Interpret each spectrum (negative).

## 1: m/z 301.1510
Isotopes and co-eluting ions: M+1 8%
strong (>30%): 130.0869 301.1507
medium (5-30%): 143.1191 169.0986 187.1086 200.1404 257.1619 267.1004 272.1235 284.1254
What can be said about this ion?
Ion C12H21N4O5-, likely [M-H]- of C12H22N4O5; structure open. Elutes at 2.9 min. CE 30.
Peak formulas, by exact mass: 301.1507: precursor | 284.1254: C12H18N3O5- loss of NH3 | 257.1619: C11H21N4O3- loss of CO2 | 200.1404: C9H18N3O2- loss of C3H3NO3 | 187.1086: C8H15N2O3- loss of C4H6N2O2 | 169.0986: C8H13N2O2- loss of C4H8N2O3 | 143.1191: C7H15N2O- loss of C5H6N2O4 | 130.0869: C6H12NO2- loss of C6H9N3O3

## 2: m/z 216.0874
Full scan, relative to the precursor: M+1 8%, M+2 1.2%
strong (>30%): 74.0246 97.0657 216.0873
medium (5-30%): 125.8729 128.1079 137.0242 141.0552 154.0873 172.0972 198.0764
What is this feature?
Ion C9H14NO5-, likely [M-H]- of C9H15NO5; structure open. Class: Carboxylic acids and derivatives. Elutes at 3.0 min. CE 30.
Candidates for C9H15NO5 [M-H]-, with the chance of each: O=C(O)CCCCCC(=O)NCC(=O)O (in silico) 0.20 | other 0.80
Peak formulas, by exact mass: 216.0873: precursor | 198.0764: C9H12NO4- loss of H2O | 172.0972: C8H14NO3- loss of CO2 | 154.0873: C8H12NO2- loss of CH2O3 | 141.0552: C7H9O3- loss of C2H5NO2 | 137.0242: C7H5O3- loss of C2H9NO2 | 128.1079: C7H14NO- loss of C2O4 | 97.0657: C6H9O- loss of C3H5NO4 | 74.0246: C2H4NO2- loss of C7H10O3

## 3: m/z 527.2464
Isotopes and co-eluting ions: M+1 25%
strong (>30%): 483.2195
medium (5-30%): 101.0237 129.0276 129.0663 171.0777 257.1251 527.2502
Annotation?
Ion C22H35N6O9-, likely [M-H]- of C22H36N6O9; structure open. Class: Polypeptides. Elutes at 3.0 min. CE 30.
Peak formulas, by exact mass: 527.2502: precursor | 483.2195: C20H31N6O8- loss of C2H4O | 257.1251: C10H17N4O4- | 171.0777: C7H11N2O3- | 129.0663: C5H9N2O2- | 101.0237: C4H5O3-

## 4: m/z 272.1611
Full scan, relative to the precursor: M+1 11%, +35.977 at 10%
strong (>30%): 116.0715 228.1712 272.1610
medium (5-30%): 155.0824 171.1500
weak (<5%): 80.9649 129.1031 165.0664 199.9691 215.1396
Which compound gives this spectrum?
The ion is C12H22N3O4-. Possibly formed in the source. Elutes at 3.0 min. CE 30.
Peak formulas, by exact mass: 272.1610: precursor | 228.1712: C11H22N3O2- loss of CO2 | 171.1500: C9H19N2O- loss of C3H3NO3 | 155.0824: C7H11N2O2- loss of C5H11NO2 | 129.1031: C6H13N2O- loss of C6H9NO3 | 116.0715: C5H10NO2- loss of C7H12N2O2

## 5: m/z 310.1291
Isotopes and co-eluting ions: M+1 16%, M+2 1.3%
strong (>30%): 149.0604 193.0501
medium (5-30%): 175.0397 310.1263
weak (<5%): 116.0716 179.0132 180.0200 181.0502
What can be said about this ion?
Ion C15H20NO6-, likely [M-H]- of C15H21NO6; structure open. Elutes at 3.0 min. CE 30.
Peak formulas, by exact mass: 310.1263: precursor | 193.0501: C10H9O4- loss of C5H11NO2 | 175.0397: C10H7O3- loss of C5H13NO3 | 149.0604: C9H9O2- loss of C6H11NO4

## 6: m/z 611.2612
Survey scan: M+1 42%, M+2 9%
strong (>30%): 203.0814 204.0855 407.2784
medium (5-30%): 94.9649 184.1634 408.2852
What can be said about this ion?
No confident match or formula. Elutes at 3.1 min. CE 30.

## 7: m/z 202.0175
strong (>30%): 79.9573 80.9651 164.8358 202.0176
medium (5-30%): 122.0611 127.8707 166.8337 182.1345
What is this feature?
Ion C7H8NO4S-, likely [M-H]- of C7H9NO4S; structure open. Elutes at 2.8 min. CE 30.
Peak formulas, by exact mass: 202.0176: precursor | 122.0611: C7H8NO- loss of SO3 | 80.9651: HO3S- loss of C7H7NO

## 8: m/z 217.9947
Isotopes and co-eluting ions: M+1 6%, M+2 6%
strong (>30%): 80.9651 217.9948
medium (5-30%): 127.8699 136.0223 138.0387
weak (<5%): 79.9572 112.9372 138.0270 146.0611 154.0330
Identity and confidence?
Ion C7H8NO3S2-, likely [M-H]- of C7H9NO3S2; structure open. Elutes at 3.0 min. CE 30.
Candidates for C7H9NO3S2 [M-H]-, with the chance of each: 1-amino-2-(sulfosulfanylmethyl)benzene, Nc1ccccc1CSS(=O)(=O)O 0.24 | 1-amino-4-(sulfosulfanylmethyl)benzene, Nc1ccc(CSS(=O)(=O)O)cc1 0.15 | other 0.61
Peak formulas, by exact mass: 217.9948: precursor | 138.0387: C7H8NS- loss of SO3 | 136.0223: C7H6NS- loss of H2O3S | 80.9651: HO3S- loss of C7H7NS

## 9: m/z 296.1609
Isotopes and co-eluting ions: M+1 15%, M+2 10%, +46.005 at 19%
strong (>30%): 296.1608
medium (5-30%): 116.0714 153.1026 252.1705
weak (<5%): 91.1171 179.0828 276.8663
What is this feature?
Ion C14H22N3O4-, likely [M-H]- of C14H23N3O4; structure open. Class: Carboxylic acids and derivatives. Elutes at 2.9 min. CE 30.
Peak formulas, by exact mass: 296.1608: precursor | 252.1705: C13H22N3O2- loss of CO2 | 179.0828: C9H11N2O2- loss of C5H11NO2 | 153.1026: C8H13N2O- loss of C6H9NO3 | 116.0714: C5H10NO2- loss of C9H12N2O2

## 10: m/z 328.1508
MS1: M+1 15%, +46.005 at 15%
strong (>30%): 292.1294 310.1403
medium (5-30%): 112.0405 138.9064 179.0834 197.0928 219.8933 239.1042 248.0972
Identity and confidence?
Ion C14H22N3O6-, likely [M-H]- of C14H23N3O6; structure open. Elutes at 3.0 min. CE 30.
Peak formulas, by exact mass: 310.1403: C14H20N3O5- loss of H2O | 292.1294: C14H18N3O4- loss of 2 H2O | 239.1042: C11H15N2O4- loss of C3H7NO2 | 197.0928: C9H13N2O3- loss of C5H9NO3 | 112.0405: C5H6NO2-

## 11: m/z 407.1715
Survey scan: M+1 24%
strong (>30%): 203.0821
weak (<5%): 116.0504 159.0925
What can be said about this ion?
The ion is C22H23N4O4-. Class: Carboxylic acids and derivatives. Elutes at 3.1 min. CE 30.
Peak formulas, by exact mass: 203.0821: C11H11N2O2- | 159.0925: C10H11N2- | 116.0504: C8H6N-

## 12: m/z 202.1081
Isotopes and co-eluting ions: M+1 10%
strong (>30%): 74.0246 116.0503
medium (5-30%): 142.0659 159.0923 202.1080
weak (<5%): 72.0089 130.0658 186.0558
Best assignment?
Ion C9H16NO4-, likely [M-H]- of C9H17NO4; structure open. Class: Carboxylic acids and derivatives. Elutes at 3.1 min. CE 30.
Peak formulas, by exact mass: 202.1080: precursor | 116.0503: C8H6N- loss of CH10O4 | 74.0246: C2H4NO2- loss of C7H12O2

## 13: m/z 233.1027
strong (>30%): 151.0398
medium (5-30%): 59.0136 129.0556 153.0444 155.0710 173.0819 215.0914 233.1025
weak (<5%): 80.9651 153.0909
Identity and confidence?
The ion is C10H17O6-. Elutes at 3.1 min. CE 30.
Peak formulas, by exact mass: 233.1025: precursor | 215.0914: C10H15O5- loss of H2O | 173.0819: C8H13O4- loss of C2H4O2 | 155.0710: C8H11O3- loss of C2H6O3 | 153.0909: C9H13O2- loss of CH4O4 | 151.0398: C8H7O3- loss of C2H10O3 | 129.0556: C6H9O3- loss of C4H8O3 | 59.0136: C2H3O2- loss of C8H14O4

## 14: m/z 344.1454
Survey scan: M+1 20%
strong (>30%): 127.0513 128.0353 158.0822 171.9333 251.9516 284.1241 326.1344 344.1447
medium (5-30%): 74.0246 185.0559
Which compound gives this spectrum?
Best ion formula, uncertain: C14H22N3O7-. Elutes at 3.1 min. CE 30.
Peak formulas, by exact mass: 344.1447: precursor | 326.1344: C14H20N3O6- loss of H2O | 284.1241: C12H18N3O5- loss of C2H4O2 | 185.0559: C7H9N2O4- loss of C7H13NO3 | 158.0822: C7H12NO3- loss of C7H10N2O4 | 128.0353: C5H6NO3- | 127.0513: C5H7N2O2- | 74.0246: C2H4NO2-

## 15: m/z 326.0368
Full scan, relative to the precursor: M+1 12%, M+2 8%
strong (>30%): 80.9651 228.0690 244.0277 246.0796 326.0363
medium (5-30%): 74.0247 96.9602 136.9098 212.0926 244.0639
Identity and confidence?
Ion C10H16NO7S2-, likely [M-H]- of C10H17NO7S2; structure open. Elutes at 2.9 min. CE 30.
Peak formulas, by exact mass: 326.0363: precursor | 246.0796: C10H16NO4S- loss of SO3 | 244.0639: C10H14NO4S- loss of H2O3S | 244.0277: C9H10NO5S- loss of CH6O2S | 228.0690: C10H14NO3S- loss of H2O4S | 212.0926: C10H14NO4- loss of H2O3S2 | 96.9602: HO4S- | 80.9651: HO3S- | 74.0247: C2H4NO2-

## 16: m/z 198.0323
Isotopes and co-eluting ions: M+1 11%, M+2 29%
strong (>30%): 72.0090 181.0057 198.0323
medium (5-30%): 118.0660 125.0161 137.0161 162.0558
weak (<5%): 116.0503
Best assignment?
The ion is C9H9ClNO2-. Class: Carboxylic acids and derivatives. Elutes at 3.1 min. CE 30.
Peak formulas, by exact mass: 198.0323: precursor | 181.0057: C9H6ClO2- loss of NH3 | 162.0558: C9H8NO2- loss of HCl | 137.0161: C8H6Cl- loss of CH3NO2 | 125.0161: C7H6Cl- loss of C2H3NO2 | 118.0660: C8H8N- loss of CHClO2 | 72.0090: C2H2NO2- loss of C7H7Cl

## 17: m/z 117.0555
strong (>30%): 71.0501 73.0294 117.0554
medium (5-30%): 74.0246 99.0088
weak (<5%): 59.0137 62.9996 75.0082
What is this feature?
The ion is C5H9O3-. Elutes at 3.0 min. CE 30.
Peak formulas, by exact mass: 117.0554: precursor | 73.0294: C3H5O2- loss of C2H4O | 71.0501: C4H7O- loss of CH2O2 | 59.0137: C2H3O2- loss of C3H6O

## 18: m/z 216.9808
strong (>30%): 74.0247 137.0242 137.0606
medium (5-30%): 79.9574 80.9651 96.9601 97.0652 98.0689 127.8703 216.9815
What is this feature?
Ion C7H5O6S-, likely [M-H]- of C7H6O6S; structure open. Class: Organic sulfuric acids and derivatives. Elutes at 3.0 min. CE 30.
Peak formulas, by exact mass: 216.9815: precursor | 137.0242: C7H5O3- loss of SO3 | 96.9601: HO4S- loss of C7H4O2 | 80.9651: HO3S- loss of C7H4O3

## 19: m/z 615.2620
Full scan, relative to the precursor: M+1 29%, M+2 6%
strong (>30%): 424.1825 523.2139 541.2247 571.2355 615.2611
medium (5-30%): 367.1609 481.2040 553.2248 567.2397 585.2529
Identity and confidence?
The ion is C25H39N6O12-. Elutes at 3.0 min. CE 30.
Peak formulas, by exact mass: 615.2611: precursor | 585.2529: C24H37N6O11- loss of CH2O | 571.2355: C23H35N6O11- loss of C2H4O | 567.2397: C24H35N6O10- loss of CH4O2 | 553.2248: C23H33N6O10- loss of C2H6O2 | 541.2247: C22H33N6O10- loss of C3H6O2 | 523.2139: C22H31N6O9- loss of C3H8O3

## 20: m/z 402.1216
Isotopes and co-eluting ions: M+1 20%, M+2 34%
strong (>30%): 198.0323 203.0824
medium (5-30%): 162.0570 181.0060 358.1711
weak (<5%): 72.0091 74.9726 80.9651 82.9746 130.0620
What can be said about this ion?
The ion is C20H21ClN3O4-. Elutes at 3.1 min. CE 30.
Peak formulas, by exact mass: 203.0824: C11H11N2O2- loss of C9H10ClNO2 | 198.0323: C9H9ClNO2- | 181.0060: C9H6ClO2- | 130.0620: C4H8N3O2- | 72.0091: C2H2NO2-

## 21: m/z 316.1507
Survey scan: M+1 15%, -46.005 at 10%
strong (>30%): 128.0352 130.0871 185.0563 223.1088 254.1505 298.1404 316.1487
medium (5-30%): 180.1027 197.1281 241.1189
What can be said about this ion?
No annotation. Elutes at 2.9 min. CE 30.

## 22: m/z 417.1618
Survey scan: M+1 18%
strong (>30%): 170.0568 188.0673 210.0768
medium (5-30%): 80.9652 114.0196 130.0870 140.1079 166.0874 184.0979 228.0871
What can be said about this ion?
Ion C16H25N4O9-, likely [M-H]- of C16H26N4O9; structure open. Elutes at 3.1 min. CE 30.
Peak formulas, by exact mass: 228.0871: C10H14NO5- loss of C6H11N3O4 | 210.0768: C10H12NO4- | 188.0673: C6H10N3O4- | 184.0979: C9H14NO3- | 170.0568: C6H8N3O3- | 166.0874: C9H12NO2- | 140.1079: C8H14NO- | 130.0870: C6H12NO2- | 114.0196: C4H4NO3-

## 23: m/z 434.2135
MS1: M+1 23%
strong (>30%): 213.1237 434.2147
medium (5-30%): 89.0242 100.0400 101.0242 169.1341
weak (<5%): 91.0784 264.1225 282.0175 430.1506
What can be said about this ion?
Ion C18H32N3O9-, likely [M-H]- of C18H33N3O9; structure open. Class: Organooxygen compounds. Elutes at 2.9 min. CE 30.
Candidates for C18H33N3O9 [M-H]-, with the chance of each: CC(=O)NC1C(OC(C)C(N)C(=O)NC(CC(C)C)C(=O)O)OC(CO)C(O)C1O (in silico) 0.04 | CCC(C)C(NC(=O)C(N)C(C)OC1OC(CO)C(O)C(O)C1NC(C)=O)C(=O)O (in silico) 0.04 | CC(=O)NC1C(OC(C)C(NC(=O)C(N)CC(C)C)C(=O)O)OC(CO)C(O)C1O (in silico) 0.03 | other 0.89
Peak formulas, by exact mass: 434.2147: precursor | 213.1237: C10H17N2O3- | 169.1341: C9H17N2O- | 101.0242: C4H5O3- | 100.0400: C4H6NO2- | 89.0242: C3H5O3-

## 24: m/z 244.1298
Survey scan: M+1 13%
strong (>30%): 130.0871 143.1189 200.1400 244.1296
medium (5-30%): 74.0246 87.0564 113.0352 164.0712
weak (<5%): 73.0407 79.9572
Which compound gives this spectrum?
The ion is C10H18N3O4-. Class: Carboxylic acids and derivatives. Elutes at 2.9 min. CE 30.
Peak formulas, by exact mass: 244.1296: precursor | 200.1400: C9H18N3O2- loss of CO2 | 164.0712: C9H10NO2- loss of CH8N2O2 | 143.1189: C7H15N2O- loss of C3H3NO3 | 130.0871: C6H12NO2- loss of C4H6N2O2 | 113.0352: C4H5N2O2- loss of C6H13NO2 | 87.0564: C3H7N2O- loss of C7H11NO3 | 74.0246: C2H4NO2- loss of C8H14N2O2 | 73.0407: C2H5N2O- loss of C8H13NO3

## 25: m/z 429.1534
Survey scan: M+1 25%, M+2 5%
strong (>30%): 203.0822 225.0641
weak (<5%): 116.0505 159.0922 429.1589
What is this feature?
The ion is C22H22N4NaO4-. Another ion of the same compound would help confirm this. Elutes at 3.1 min. CE 30.
Peak formulas, by exact mass: 225.0641: C11H10N2NaO2- | 203.0822: C11H11N2O2-

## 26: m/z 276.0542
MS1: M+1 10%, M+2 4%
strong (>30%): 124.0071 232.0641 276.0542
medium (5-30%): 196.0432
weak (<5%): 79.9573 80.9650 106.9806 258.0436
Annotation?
Ion C10H14NO6S-, likely [M-H]- of C10H15NO6S; structure open. Class: Fatty Acyls. Elutes at 3.1 min. CE 30.
Peak formulas, by exact mass: 276.0542: precursor | 232.0641: C9H14NO4S- loss of CO2 | 196.0432: C9H10NO2S- loss of CH4O4 | 124.0071: C2H6NO3S- loss of C8H8O3 | 80.9650: HO3S- loss of C10H13NO3

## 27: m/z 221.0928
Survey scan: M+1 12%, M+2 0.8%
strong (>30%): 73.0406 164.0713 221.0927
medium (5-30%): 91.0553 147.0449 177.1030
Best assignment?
The ion is C11H13N2O3-. Class: Carboxylic acids and derivatives. Elutes at 3.1 min. CE 30.
Peak formulas, by exact mass: 221.0927: precursor | 177.1030: C10H13N2O- loss of CO2 | 164.0713: C9H10NO2- loss of C2H3NO | 147.0449: C9H7O2- loss of C2H6N2O | 91.0553: C7H7- loss of C4H6N2O3 | 73.0406: C2H5N2O- loss of C9H8O2

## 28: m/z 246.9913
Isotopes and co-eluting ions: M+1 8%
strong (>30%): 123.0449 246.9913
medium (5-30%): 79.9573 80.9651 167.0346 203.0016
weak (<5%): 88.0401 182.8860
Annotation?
Ion C8H7O7S-, likely [M-H]- of C8H8O7S; structure open. Class: Organic sulfuric acids and derivatives. Elutes at 3.1 min. CE 30.
Candidates for C8H8O7S [M-H]-, with the chance of each: 2-[4-hydroxy-3-(sulfooxy)phenyl]acetic acid, O=C(O)Cc1ccc(O)c(OS(=O)(=O)O)c1 0.12 | Sulfonyloxydihydroxyphenylacetic acid, O=C(O)Cc1ccc(OS(=O)(=O)O)c(O)c1 0.09 | other 0.79
Peak formulas, by exact mass: 246.9913: precursor | 203.0016: C7H7O5S- loss of CO2 | 167.0346: C8H7O4- loss of SO3 | 123.0449: C7H7O2- loss of CO5S | 80.9651: HO3S- loss of C8H6O4

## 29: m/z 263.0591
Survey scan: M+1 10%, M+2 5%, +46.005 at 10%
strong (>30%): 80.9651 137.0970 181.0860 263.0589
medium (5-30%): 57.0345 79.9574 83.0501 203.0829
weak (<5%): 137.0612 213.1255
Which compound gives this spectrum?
The ion is C10H15O6S-. Elutes at 3.1 min. CE 30.
Peak formulas, by exact mass: 263.0589: precursor | 181.0860: C10H13O3- loss of H2O3S | 137.0970: C9H13O- loss of CH2O5S | 137.0612: C8H9O2- loss of C2H6O4S | 83.0501: C5H7O- loss of C5H8O5S | 80.9651: HO3S- loss of C10H14O3 | 57.0345: C3H5O-

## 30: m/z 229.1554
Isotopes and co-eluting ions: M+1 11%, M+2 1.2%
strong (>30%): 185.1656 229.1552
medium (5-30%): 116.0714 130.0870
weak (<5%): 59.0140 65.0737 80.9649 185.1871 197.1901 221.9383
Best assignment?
Ion C11H21N2O3-, likely [M-H]- of C11H22N2O3; structure open. Class: Carboxylic acids and derivatives. Elutes at 3.1 min. CE 30.
Candidates for C11H22N2O3 [M-H]-, with the chance of each: Valylleucine, CC(C)CC(NC(=O)C(N)C(C)C)C(=O)O 0.24 | ValylIsoleucine, CCC(C)C(NC(=O)C(N)C(C)C)C(=O)O 0.15 | Leucylvaline, CC(C)CC(N)C(=O)NC(C(=O)O)C(C)C 0.03 | other 0.58
Peak formulas, by exact mass: 229.1552: precursor | 185.1656: C10H21N2O- loss of CO2 | 130.0870: C6H12NO2- loss of C5H9NO | 116.0714: C5H10NO2- loss of C6H11NO

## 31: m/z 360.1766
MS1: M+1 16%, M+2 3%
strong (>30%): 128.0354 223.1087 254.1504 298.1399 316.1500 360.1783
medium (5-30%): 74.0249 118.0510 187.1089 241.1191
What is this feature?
Ion C15H26N3O7-, likely [M-H]- of C15H27N3O7; structure open. Elutes at 3.1 min. CE 30.
Peak formulas, by exact mass: 360.1783: precursor | 316.1500: C13H22N3O6- loss of C2H4O | 298.1399: C13H20N3O5- loss of C2H6O2 | 254.1504: C12H20N3O3- loss of C3H6O4 | 241.1191: C11H17N2O4- loss of C4H9NO3 | 223.1087: C11H15N2O3- loss of C4H11NO4 | 187.1089: C8H15N2O3- loss of C7H11NO4 | 128.0354: C5H6NO3- | 118.0510: C4H8NO3- | 74.0249: C2H4NO2-

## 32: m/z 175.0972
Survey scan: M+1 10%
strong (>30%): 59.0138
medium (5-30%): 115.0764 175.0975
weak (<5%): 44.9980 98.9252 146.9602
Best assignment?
Ion C8H15O4-, likely [M-H]- of C8H16O4; structure open. Elutes at 3.1 min. CE 30.
Peak formulas, by exact mass: 175.0975: precursor | 115.0764: C6H11O2- loss of C2H4O2 | 59.0138: C2H3O2- loss of C6H12O2

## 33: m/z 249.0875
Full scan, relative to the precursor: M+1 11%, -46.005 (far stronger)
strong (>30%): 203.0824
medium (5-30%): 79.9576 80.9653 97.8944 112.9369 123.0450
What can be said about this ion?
The ion is C12H13N2O4-. Elutes at 3.1 min. CE 30.
Peak formulas, by exact mass: 203.0824: C11H11N2O2- loss of CH2O2 | 123.0450: C7H7O2- loss of C5H6N2O2

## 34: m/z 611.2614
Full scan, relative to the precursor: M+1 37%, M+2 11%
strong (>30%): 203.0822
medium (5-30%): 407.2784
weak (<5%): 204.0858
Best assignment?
Unknown. Elutes at 3.1 min. CE 30.

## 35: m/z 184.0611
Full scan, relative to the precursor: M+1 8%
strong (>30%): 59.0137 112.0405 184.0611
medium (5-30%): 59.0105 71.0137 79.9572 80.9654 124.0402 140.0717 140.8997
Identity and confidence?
The ion is C8H10NO4-. Elutes at 2.9 min. CE 30.
Peak formulas, by exact mass: 184.0611: precursor | 140.0717: C7H10NO2- loss of CO2 | 124.0402: C6H6NO2- loss of C2H4O2 | 112.0405: C5H6NO2- loss of C3H4O2 | 71.0137: C3H3O2- loss of C5H7NO2 | 59.0137: C2H3O2- loss of C6H7NO2

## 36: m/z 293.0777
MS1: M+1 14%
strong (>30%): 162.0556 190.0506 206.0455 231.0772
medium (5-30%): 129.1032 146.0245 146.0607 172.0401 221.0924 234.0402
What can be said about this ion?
The ion is C13H13N2O6-. Elutes at 3.1 min. CE 30.
Peak formulas, by exact mass: 234.0402: C11H8NO5- loss of C2H5NO | 231.0772: C12H11N2O3- loss of CH2O3 | 221.0924: C11H13N2O3- loss of C2O3 | 206.0455: C10H8NO4- loss of C3H5NO2 | 190.0506: C10H8NO3- loss of C3H5NO3 | 172.0401: C10H6NO2- loss of C3H7NO4 | 162.0556: C9H8NO2- loss of C4H5NO4 | 146.0607: C9H8NO- loss of C4H5NO5

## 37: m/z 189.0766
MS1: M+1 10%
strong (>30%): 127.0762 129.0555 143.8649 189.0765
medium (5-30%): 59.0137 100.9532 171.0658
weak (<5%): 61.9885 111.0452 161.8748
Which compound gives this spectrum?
The ion is C8H13O5-. Elutes at 3.1 min. CE 30.
Peak formulas, by exact mass: 189.0765: precursor | 171.0658: C8H11O4- loss of H2O | 129.0555: C6H9O3- loss of C2H4O2 | 127.0762: C7H11O2- loss of CH2O3 | 59.0137: C2H3O2- loss of C6H10O3

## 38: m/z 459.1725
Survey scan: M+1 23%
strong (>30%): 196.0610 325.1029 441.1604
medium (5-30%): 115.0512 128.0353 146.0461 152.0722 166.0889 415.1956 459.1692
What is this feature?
Ion C18H27N4O10-, likely [M-H]- of C18H28N4O10; structure open. Class: Polypeptides. Elutes at 2.9 min. CE 30.
Candidates for C18H28N4O10 [M-H]-, with the chance of each: CC(=O)NCC(=O)NC(CC(=O)O)C(=O)NC(C(=O)NC(CCC(=O)O)C(=O)O)C(C)C 0.44 | other 0.56
Peak formulas, by exact mass: 459.1692: precursor | 325.1029: C14H17N2O7- loss of C4H10N2O3 | 196.0610: C9H10NO4- | 152.0722: C8H10NO2- | 146.0461: C5H8NO4- | 128.0353: C5H6NO3- | 115.0512: C4H7N2O2-

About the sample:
Sample origin: Mus musculus
Mass spectrometer: Thermo Orbitrap Exploris 120
Preparation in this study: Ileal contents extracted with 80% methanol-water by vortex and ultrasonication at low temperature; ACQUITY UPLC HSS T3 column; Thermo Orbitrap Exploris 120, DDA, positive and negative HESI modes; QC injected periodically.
Run details: extract: 80% methanol-water; time: 8 weeks; strain: C57BL/6J; material: ileal contents; dose: 0 mg/kg; treatment: saline control (gavage)
Project: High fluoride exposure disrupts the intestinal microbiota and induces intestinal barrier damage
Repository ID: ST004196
